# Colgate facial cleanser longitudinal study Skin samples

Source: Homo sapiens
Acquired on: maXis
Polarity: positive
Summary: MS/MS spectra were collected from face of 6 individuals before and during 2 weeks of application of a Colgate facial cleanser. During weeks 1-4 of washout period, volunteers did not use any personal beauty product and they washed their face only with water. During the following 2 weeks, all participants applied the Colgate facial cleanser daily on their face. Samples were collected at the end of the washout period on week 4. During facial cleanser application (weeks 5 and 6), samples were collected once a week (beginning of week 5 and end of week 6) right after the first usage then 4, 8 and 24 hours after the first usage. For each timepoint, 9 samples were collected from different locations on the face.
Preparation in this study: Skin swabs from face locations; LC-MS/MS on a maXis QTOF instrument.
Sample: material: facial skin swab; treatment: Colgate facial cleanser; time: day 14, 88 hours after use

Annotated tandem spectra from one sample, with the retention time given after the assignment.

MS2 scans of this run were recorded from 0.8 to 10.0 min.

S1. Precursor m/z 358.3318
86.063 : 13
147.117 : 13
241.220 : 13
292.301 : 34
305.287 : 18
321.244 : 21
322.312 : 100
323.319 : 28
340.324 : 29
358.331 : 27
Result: Composition C21H44NO3+; not identified further. Elutes at 5.7 min.
Peak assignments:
147.117 C11H15+
292.301 C20H38N+ loss of CH6O3
322.312 C21H40NO+ loss of 2 H2O
358.331 C21H44NO3+ precursor

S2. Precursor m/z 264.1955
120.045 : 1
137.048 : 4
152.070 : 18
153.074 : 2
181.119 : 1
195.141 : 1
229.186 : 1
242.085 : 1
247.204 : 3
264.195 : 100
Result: Likely formula C16H25NO2 ([M+H]+, ion C16H26NO2+). Elutes at 6.7 min.
Peak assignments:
120.045 C7H6NO+ loss of C9H20O
152.070 C8H10NO2+ loss of C8H16
264.195 C16H26NO2+ precursor
Chance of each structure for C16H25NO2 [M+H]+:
30% 2-ethylhexyl 4-(methylamino)benzoate, CCCCC(CC)COC(=O)c1ccc(NC)cc1
8% octan-2-yl 4-(methylamino)benzoate, CCCCCCC(C)OC(=O)c1ccc(NC)cc1
62% something else

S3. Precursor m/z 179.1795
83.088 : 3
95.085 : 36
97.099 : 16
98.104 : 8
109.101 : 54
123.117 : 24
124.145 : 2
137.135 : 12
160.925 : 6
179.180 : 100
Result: Composition C13H23+; not identified further. Elutes at 6.5 min.
Peak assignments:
95.085 C7H11+ loss of C6H12
109.101 C8H13+ loss of C5H10
123.117 C9H15+ loss of C4H8
179.180 C13H23+ precursor
Chance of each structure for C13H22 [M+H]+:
9% 3,3a,7,7-tetramethyl-4,5,6,7a-tetrahydro-1H-indene, CC1=CCC2C(C)(C)CCCC12C
5% 4,4,7-trimethyl-2,3,4a,5,6,8a-hexahydro-1H-naphthalene, CC1=CC2CCCC(C)(C)C2CC1
86% something else

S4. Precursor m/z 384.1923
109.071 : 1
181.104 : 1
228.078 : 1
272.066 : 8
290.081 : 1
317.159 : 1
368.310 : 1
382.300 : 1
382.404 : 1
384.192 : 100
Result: [M+Na]+ of C24H27NO2: Octocrylene, CCCCC(CC)COC(=O)C(C#N)=C(c1ccccc1)c1ccccc1, or an isomer much like it. This ion alone may not settle the call. Elutes at 7.3 min.
Peak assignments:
228.078 C15H11NNa+ loss of C9H16O2
272.066 C16H11NNaO2+ loss of C8H16
384.192 C24H27NNaO2+ precursor

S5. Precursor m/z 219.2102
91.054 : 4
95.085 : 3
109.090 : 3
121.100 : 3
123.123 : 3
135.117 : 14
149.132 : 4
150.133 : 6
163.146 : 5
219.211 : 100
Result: Composition C16H27+; not identified further. Elutes at 7.3 min.
Peak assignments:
91.054 C7H7+ loss of C9H20
95.085 C7H11+ loss of C9H16
121.100 C9H13+ loss of C7H14
135.117 C10H15+ loss of C6H12
149.132 C11H17+ loss of C5H10
219.211 C16H27+ precursor
